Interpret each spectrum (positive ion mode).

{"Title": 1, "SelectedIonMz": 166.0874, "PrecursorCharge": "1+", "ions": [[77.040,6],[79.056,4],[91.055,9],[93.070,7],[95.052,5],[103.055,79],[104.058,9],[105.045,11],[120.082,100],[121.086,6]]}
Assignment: [M+H]+ of Phenylalanine (C9H11NO2); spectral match. NC(Cc1ccccc1)C(=O)O. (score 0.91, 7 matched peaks). tR 0.5 min.
Fragment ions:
  120.082 C8H10N+ phenylalanine immonium
  103.055 C8H7+ (CH5NO2 lost)
  93.070 C7H9+ (C2H3NO2 lost)
  91.055 C7H7+ benzyl/tropylium
  79.056 C6H7+ (C3H5NO2 lost)

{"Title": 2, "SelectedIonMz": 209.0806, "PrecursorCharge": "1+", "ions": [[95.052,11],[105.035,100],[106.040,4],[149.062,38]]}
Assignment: Likely formula C11H12O4 ([M+H]+, ion C11H13O4+). Estimated probability 0.90. tR 0.8 min.
Fragment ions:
  149.062 C9H9O2+ (C2H4O2 lost)
  105.035 C7H5O+ (C4H8O3 lost)

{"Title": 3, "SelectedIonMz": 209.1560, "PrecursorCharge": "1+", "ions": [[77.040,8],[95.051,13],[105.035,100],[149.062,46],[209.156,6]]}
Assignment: Ion formula C13H21O2+; adduct and structure open. Estimated probability 0.99. tR 6.0 min.
Fragment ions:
  209.156 precursor
  105.035 C7H5O+ (C6H16O lost)
  95.051 C6H7O+ (C7H14O lost)
  77.040 C6H5+ (C7H16O2 lost)

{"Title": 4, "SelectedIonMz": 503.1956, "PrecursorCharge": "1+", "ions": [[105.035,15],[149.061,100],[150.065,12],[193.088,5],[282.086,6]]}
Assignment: Likely formula C26H30O10 ([M+H]+, ion C26H31O10+). Likely class: Benzene and substituted derivatives. Estimated probability 0.97. tR 6.2 min.
Fragment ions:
  193.088 C11H13O3+
  149.061 C9H9O2+
  105.035 C7H5O+
Ranked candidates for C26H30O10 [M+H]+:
  O=C(CCC(=O)OCCOCCOC(=O)c1ccccc1)OCCOCCOC(=O)c1ccccc1 (in silico) (22%)
  not listed (78%)

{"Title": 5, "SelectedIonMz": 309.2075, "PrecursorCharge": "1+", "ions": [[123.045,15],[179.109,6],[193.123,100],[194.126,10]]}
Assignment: Ion formula C18H29O4+; adduct and structure open. Estimated probability 0.95. tR 6.4 min.
Fragment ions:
  193.123 C12H17O2+ (C6H12O2 lost)
  179.109 C11H15O2+ (C7H14O2 lost)
  123.045 C7H7O2+ (C11H22O2 lost)

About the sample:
Species: Homo sapiens
Mass spectrometer: maXis
Study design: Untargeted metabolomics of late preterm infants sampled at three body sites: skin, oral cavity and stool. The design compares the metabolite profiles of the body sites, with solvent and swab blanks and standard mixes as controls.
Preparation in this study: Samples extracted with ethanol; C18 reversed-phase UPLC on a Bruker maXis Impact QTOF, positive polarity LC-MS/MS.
Material: oral cavity swab
Method: C18 RP-UPLC maXis Impact positive mode
Clinical group: healthy late preterm infant
MassIVE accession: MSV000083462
